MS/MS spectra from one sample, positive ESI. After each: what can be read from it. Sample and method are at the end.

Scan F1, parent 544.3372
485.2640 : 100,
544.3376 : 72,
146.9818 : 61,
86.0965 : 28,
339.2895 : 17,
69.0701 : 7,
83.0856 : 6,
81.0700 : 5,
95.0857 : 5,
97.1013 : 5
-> Composition C26H52NNaO7P+; not identified further. Class: Glycerophospholipids. (p = 0.99). Retention time: 17.3 min.
Peak formulas, by exact mass: 69.0701: C5H9+; 81.0700: C6H9+; 83.0856: C6H11+; 86.0965: C5H12N+; 95.0857: C7H11+; 97.1013: C7H13+; 146.9818: C2H5NaO4P+; 339.2895: C21H39O3+; 485.2640: C23H43NaO7P+ loss of C3H9N; 544.3376: C26H52NNaO7P+ precursor

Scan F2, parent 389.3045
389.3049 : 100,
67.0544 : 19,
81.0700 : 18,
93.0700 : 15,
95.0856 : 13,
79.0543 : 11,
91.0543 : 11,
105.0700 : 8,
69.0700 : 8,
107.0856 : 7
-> Composition C25H41O3+; not identified further. (p = 1.00). Retention time: 17.1 min.
Peak formulas, by exact mass: 67.0544: C5H7+; 69.0700: C5H9+; 79.0543: C6H7+; 81.0700: C6H9+; 91.0543: C7H7+; 93.0700: C7H9+; 95.0856: C7H11+; 105.0700: C8H9+; 107.0856: C8H11+; 389.3049: C25H41O3+ precursor

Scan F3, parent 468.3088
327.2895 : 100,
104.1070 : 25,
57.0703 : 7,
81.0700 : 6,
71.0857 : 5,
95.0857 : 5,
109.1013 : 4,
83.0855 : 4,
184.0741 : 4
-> LPE 17:0, C22H46NO7P, [M+H]+; lysophosphatidylethanolamine by its class-specific fragments. The spectrum gives chain length, not branching or attachment site. Retention time: 17.0 min.
Peak formulas, by exact mass: 57.0703: C4H9+; 71.0857: C5H11+; 81.0700: C6H9+; 83.0855: C6H11+; 95.0857: C7H11+; 109.1013: C8H13+; 327.2895: C20H39O3+

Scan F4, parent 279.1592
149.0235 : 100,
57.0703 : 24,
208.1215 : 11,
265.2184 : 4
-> Likely formula C16H22O4 ([M+H]+, ion C16H23O4+). (p = 0.96). Retention time: 17.6 min.
Peak formulas, by exact mass: 57.0703: C4H9+; 149.0235: C8H5O3+
Possible structures for C16H22O4 [M+H]+ (probability): Dibutyl phthalate, CCCCOC(=O)c1ccccc1C(=O)OCCCC (0.30); Diisobutyl phthalate, CC(C)COC(=O)c1ccccc1C(=O)OCC(C)C (0.18); MEHP, CCCCC(CC)COC(=O)c1ccccc1C(=O)O (0.06); Octyl hydrogen phthalate, CCCCCCCCOC(=O)c1ccccc1C(=O)O (0.03); other (0.43)

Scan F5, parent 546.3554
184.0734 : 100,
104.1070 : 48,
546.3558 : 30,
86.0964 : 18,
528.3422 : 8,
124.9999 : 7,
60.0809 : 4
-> lysophosphatidylcholine; LPC 20:3; C28H52NO7P; [M+H]+. Retention time: 17.1 min.
Peak formulas, by exact mass: 60.0809: C3H10N+; 86.0964: C5H12N+; 104.1070: C5H14NO+; 124.9999: C2H6O4P+; 184.0734: C5H15NO4P+; 546.3558: C28H53NO7P+ precursor

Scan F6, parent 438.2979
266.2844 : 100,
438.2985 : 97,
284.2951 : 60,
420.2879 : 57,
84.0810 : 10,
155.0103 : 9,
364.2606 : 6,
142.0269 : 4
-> LPE O-16:1, C21H44NO6P, [M+H]+ (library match). Compound class: ether lysophosphatidylethanolamine. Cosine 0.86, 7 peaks. Retention time: 17.4 min.
Peak formulas, by exact mass: 84.0810: C5H10N+; 142.0269: C2H9NO4P+; 155.0103: C3H8O5P+; 266.2844: C18H36N+; 284.2951: C18H38NO+; 364.2606: C18H39NO4P+ loss of C3H6O2; 420.2879: C21H43NO5P+ loss of H2O; 438.2985: C21H45NO6P+ precursor

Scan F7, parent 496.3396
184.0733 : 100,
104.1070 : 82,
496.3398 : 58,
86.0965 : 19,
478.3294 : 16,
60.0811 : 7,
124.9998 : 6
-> lysophosphatidylcholine; LPC 16:0; C24H50NO7P; [M+H]+. Retention time: 17.2 min.
Peak formulas, by exact mass: 60.0811: C3H10N+; 86.0965: C5H12N+; 104.1070: C5H14NO+; 124.9998: C2H6O4P+; 184.0733: C5H15NO4P+; 478.3294: C24H49NO6P+ loss of H2O; 496.3398: C24H51NO7P+ precursor

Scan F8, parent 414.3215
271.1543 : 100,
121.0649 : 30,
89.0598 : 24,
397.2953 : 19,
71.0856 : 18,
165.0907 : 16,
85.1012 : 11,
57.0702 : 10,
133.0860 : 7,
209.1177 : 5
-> Composition C23H44NO5+; not identified further. (p = 1.00). Retention time: 17.7 min.
Peak formulas, by exact mass: 57.0702: C4H9+; 71.0856: C5H11+; 85.1012: C6H13+; 121.0649: C8H9O+; 165.0907: C10H13O2+; 209.1177: C12H17O3+; 271.1543: C14H23O5+; 397.2953: C23H41O5+ loss of NH3

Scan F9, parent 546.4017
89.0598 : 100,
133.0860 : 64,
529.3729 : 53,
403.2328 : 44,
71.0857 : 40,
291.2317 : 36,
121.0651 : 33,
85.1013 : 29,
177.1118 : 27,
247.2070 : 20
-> Composition C29H56NO8+; not identified further. Class: Benzene and substituted derivatives. (p = 1.00). Retention time: 17.6 min.
Peak formulas, by exact mass: 71.0857: C5H11+; 85.1013: C6H13+; 121.0651: C8H9O+; 291.2317: C19H31O2+; 403.2328: C20H35O8+; 529.3729: C29H53O8+ loss of NH3

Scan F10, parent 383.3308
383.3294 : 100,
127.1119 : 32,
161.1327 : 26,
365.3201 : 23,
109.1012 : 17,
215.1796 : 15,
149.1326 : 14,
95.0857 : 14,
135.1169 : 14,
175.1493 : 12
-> Composition C27H43O+; not identified further. Class: Steroids and steroid derivatives. (p = 1.00). Retention time: 17.1 min.
Peak formulas, by exact mass: 95.0857: C7H11+; 109.1012: C8H13+; 127.1119: C8H15O+; 135.1169: C10H15+; 149.1326: C11H17+; 161.1327: C12H17+; 215.1796: C16H23+; 365.3201: C27H41+ loss of H2O; 383.3294: C27H43O+ precursor

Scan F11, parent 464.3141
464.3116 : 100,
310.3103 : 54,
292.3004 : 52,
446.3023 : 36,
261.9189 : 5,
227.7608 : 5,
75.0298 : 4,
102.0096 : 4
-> Lipid LPE O-18:2 (C23H46NO6P, [M+H]+); chains and positions are not fixed. (p = 0.93). Retention time: 17.7 min.
Peak formulas, by exact mass: 292.3004: C20H38N+; 310.3103: C20H40NO+; 446.3023: C23H45NO5P+ loss of H2O; 464.3116: C23H47NO6P+ precursor

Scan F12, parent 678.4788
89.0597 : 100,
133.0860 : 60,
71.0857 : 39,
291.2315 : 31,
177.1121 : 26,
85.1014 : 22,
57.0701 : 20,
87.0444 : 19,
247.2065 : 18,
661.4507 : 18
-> Composition C35H68NO11+; not identified further. (p = 0.99). Retention time: 17.5 min.
Peak formulas, by exact mass: 57.0701: C4H9+; 71.0857: C5H11+; 85.1014: C6H13+; 87.0444: C4H7O2+; 89.0597: C4H9O2+; 133.0860: C6H13O3+; 177.1121: C8H17O4+; 247.2065: C17H27O+; 291.2315: C19H31O2+; 661.4507: C35H65O11+ loss of NH3

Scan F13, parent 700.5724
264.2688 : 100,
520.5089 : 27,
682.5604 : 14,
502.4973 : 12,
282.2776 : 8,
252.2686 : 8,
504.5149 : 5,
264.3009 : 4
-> HexCer 18:1;O2/16:0, C40H77NO8, [M+H]+; hexosylceramide by its class-specific fragments. Double-bond positions are not determined. Retention time: 17.6 min.
Peak formulas, by exact mass: 252.2686: C17H34N+; 264.2688: C18H34N+; 502.4973: C34H64NO+; 504.5149: C34H66NO+; 520.5089: C34H66NO2+; 682.5604: C40H76NO7+ loss of H2O

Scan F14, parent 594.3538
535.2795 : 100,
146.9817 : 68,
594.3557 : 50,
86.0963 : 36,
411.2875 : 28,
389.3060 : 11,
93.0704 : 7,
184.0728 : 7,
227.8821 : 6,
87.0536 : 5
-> Lipid LPC 22:4 (C30H54NO7P, [M+Na]+); chains and positions are not fixed. (p = 0.94). Retention time: 17.4 min.
Peak formulas, by exact mass: 86.0963: C5H12N+; 93.0704: C7H9+; 146.9817: C2H5NaO4P+; 389.3060: C25H41O3+; 535.2795: C27H45NaO7P+ loss of C3H9N; 594.3557: C30H54NNaO7P+ precursor

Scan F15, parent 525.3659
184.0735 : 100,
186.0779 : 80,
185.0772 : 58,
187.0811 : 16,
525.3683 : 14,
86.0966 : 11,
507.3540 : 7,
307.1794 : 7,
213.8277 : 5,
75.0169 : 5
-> Unassigned. Retention time: 17.3 min.

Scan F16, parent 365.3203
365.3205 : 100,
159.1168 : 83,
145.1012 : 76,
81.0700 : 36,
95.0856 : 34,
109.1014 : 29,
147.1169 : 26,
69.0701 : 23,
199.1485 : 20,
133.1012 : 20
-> Composition C27H41+; not identified further. Class: Steroids and steroid derivatives. (p = 0.99). Retention time: 17.7 min.
Peak formulas, by exact mass: 69.0701: C5H9+; 81.0700: C6H9+; 95.0856: C7H11+; 109.1014: C8H13+; 133.1012: C10H13+; 145.1012: C11H13+; 147.1169: C11H15+; 159.1168: C12H15+; 199.1485: C15H19+; 365.3205: C27H41+ precursor

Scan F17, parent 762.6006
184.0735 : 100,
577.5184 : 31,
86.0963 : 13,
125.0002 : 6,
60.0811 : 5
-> Fragments are those of a phosphatidylcholine. Mass fits PC 34:0, C42H84NO8P, as [M+H]+. Retention time: 17.9 min.
Peak formulas, by exact mass: 60.0811: C3H10N+; 86.0963: C5H12N+; 125.0002: C2H6O4P+; 184.0735: C5H15NO4P+; 577.5184: C37H69O4+

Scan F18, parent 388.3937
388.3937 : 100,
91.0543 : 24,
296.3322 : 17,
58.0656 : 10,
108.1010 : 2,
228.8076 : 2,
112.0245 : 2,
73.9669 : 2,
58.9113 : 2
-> N-Benzyldimethylstearyl ammonium, CCCCCCCCCCCCCCCCCC[N+](C)(C)Cc1ccccc1 or a close isomer (C27H50N, [M]+). Class: Benzene and substituted derivatives. (p = 0.95). Retention time: 17.8 min.
Peak formulas, by exact mass: 58.0656: C3H8N+; 91.0543: C7H7+; 296.3322: C20H42N+ loss of C7H8; 388.3937: C27H50N+ precursor
Possible structures for C27H50N [M]+ (probability): N-Benzyldimethylstearyl ammonium, CCCCCCCCCCCCCCCCCC[N+](C)(C)Cc1ccccc1 (0.95); other (0.05)

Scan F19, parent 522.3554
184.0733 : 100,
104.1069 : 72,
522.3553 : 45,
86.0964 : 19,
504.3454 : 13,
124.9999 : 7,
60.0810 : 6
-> LPC 18:1, C26H52NO7P, [M+H]+; lysophosphatidylcholine by its class-specific fragments. Retention time: 17.5 min.
Peak formulas, by exact mass: 60.0810: C3H10N+; 86.0964: C5H12N+; 104.1069: C5H14NO+; 124.9999: C2H6O4P+; 184.0733: C5H15NO4P+; 504.3454: C26H51NO6P+ loss of H2O; 522.3553: C26H53NO7P+ precursor

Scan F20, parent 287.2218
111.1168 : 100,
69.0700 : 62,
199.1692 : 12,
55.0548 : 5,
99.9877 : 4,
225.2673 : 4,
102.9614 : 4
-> [M+H]+ of C16H30O4: 2,2,4-Trimethyl-1,3-pentadienol diisobutyrate, CC(C)C(=O)OCC(C)(C)C(OC(=O)C(C)C)C(C)C. Class: Carboxylic acids and derivatives. (p = 0.92). Retention time: 17.9 min.
Peak formulas, by exact mass: 55.0548: C4H7+; 69.0700: C5H9+; 111.1168: C8H15+; 199.1692: C12H23O2+ loss of C4H8O2
Possible structures for C16H30O4 [M+H]+ (probability): 2,2,4-Trimethyl-1,3-pentadienol diisobutyrate, CC(C)C(=O)OCC(C)(C)C(OC(=O)C(C)C)C(C)C (0.92); other (0.08)

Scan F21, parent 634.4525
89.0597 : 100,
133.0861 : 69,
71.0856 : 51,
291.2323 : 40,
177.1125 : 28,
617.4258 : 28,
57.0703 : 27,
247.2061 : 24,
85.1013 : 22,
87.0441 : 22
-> [M+NH4]+, C33H60O10, CCCCCCCCCc1ccc(OCCOCCOCCOCCOCCOCCOCCOCCOCCO)cc1, Nonoxynol-9 [level 2]. Retention time: 17.6 min.
Peak formulas, by exact mass: 57.0703: C4H9+ from *CCCC; 71.0856: C5H11+ from *CCCCC; 85.1013: C6H13+ from *CCCCCC; 87.0441: C4H7O2+; 89.0597: C4H9O2+ from *CCOCCO; 133.0861: C6H13O3+ from *CCOCCOCCO; 177.1125: C8H17O4+ from *CCOCCOCCOCCO; 247.2061: C17H27O+ from *CCOc1ccc(CCCCCCCCC)cc1; 291.2323: C19H31O2+ from *CCOCCOc1ccc(CCCCCCCCC)cc1; 617.4258: C33H61O10+ loss of NH3

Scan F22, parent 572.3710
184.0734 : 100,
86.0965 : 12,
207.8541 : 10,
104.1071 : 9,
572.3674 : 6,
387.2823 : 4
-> Lipid: LPC 22:4 (C30H54NO7P, [M+H]+). Retention time: 17.5 min.
Peak formulas, by exact mass: 86.0965: C5H12N+; 104.1071: C5H14NO+; 184.0734: C5H15NO4P+; 572.3674: C30H55NO7P+ precursor

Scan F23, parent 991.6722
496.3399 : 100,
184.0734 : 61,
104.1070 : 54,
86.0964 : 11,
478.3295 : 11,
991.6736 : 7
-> Composition C48H101N2O14P2+; not identified further. (p = 0.98). Retention time: 17.2 min.
Peak formulas, by exact mass: 86.0964: C5H12N+; 104.1070: C5H14NO+; 184.0734: C5H15NO4P+; 478.3295: C24H49NO6P+; 496.3399: C24H51NO7P+; 991.6736: C48H101N2O14P2+ precursor

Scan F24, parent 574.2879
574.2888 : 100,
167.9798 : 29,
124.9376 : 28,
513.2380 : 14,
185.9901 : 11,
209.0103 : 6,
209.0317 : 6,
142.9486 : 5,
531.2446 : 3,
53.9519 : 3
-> Unknown. Retention time: 17.1 min.

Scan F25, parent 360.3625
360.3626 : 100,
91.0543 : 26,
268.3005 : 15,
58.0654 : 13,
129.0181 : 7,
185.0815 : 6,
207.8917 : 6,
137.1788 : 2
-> Cetalkonium, CCCCCCCCCCCCCCCC[N+](C)(C)Cc1ccccc1 or a close isomer (C25H46N, [M]+). (p = 0.94). Retention time: 17.2 min.
Peak formulas, by exact mass: 58.0654: C3H8N+; 91.0543: C7H7+; 268.3005: C18H38N+ loss of C7H8; 360.3626: C25H46N+ precursor
Possible structures for C25H46N [M]+ (probability): Cetalkonium, CCCCCCCCCCCCCCCC[N+](C)(C)Cc1ccccc1 (0.94); other (0.06)

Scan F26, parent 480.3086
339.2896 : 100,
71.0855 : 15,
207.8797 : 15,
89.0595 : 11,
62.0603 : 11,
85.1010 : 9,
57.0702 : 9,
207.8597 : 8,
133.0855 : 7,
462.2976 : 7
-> [M+H]+ of LPE 18:1, C23H46NO7P (rule-based lipid annotation). Retention time: 17.4 min.
Peak formulas, by exact mass: 57.0702: C4H9+; 62.0603: C2H8NO+; 71.0855: C5H11+; 85.1010: C6H13+; 89.0595: C4H9O2+; 133.0855: C6H13O3+; 339.2896: C21H39O3+; 462.2976: C23H45NO6P+ loss of H2O

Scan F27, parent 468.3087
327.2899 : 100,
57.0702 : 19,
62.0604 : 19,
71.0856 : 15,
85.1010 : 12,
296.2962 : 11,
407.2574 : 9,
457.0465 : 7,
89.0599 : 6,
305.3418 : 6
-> Level 3: LPE 17:0 | C22H46NO7P | [M+H]+. Retention time: 17.5 min.
Peak formulas, by exact mass: 57.0702: C4H9+; 62.0604: C2H8NO+; 71.0856: C5H11+; 85.1010: C6H13+; 89.0599: C4H9O2+; 327.2899: C20H39O3+

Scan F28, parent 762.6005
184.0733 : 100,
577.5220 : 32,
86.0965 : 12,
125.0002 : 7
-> [M+H]+ of PC 34:0, C42H84NO8P (rule-based lipid annotation). Retention time: 17.3 min.
Peak formulas, by exact mass: 86.0965: C5H12N+; 125.0002: C2H6O4P+; 184.0733: C5H15NO4P+; 577.5220: C40H67NO+•

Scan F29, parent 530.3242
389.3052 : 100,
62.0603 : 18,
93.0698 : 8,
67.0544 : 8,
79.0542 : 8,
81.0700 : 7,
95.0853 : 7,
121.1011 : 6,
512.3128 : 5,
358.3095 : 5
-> [M+H]+ of LPE 22:4, C27H48NO7P (rule-based lipid annotation). Double-bond position and branching are not determined. Retention time: 17.3 min.
Peak formulas, by exact mass: 62.0603: C2H8NO+; 67.0544: C5H7+; 79.0542: C6H7+; 81.0700: C6H9+; 93.0698: C7H9+; 95.0853: C7H11+; 121.1011: C9H13+; 389.3052: C25H41O3+; 512.3128: C27H47NO6P+ loss of H2O

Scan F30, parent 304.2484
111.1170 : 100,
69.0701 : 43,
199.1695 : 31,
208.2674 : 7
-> [M+NH4]+ of C16H30O4: 2,2,4-Trimethyl-1,3-pentadienol diisobutyrate, CC(C)C(=O)OCC(C)(C)C(OC(=O)C(C)C)C(C)C. (p = 0.90). Retention time: 17.9 min.
Peak formulas, by exact mass: 69.0701: C5H9+; 111.1170: C8H15+; 199.1695: C12H23O2+
Possible structures for C16H30O4 [M+NH4]+ (probability): 2,2,4-Trimethyl-1,3-pentadienol diisobutyrate, CC(C)C(=O)OCC(C)(C)C(OC(=O)C(C)C)C(C)C (0.90); other (0.10)

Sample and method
Instrument: Q Exactive HF
Preparation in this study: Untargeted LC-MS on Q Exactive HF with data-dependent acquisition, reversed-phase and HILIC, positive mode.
Method: reversed-phase LC, positive mode, DDA
Run type: pooled QC
Project: Metabolomics Workbench ST001429 - GNPS MYC regulates ribosome biogenesis and mitochondrial gene expression programs through its interaction with Host Cell Factor-1
Keywords: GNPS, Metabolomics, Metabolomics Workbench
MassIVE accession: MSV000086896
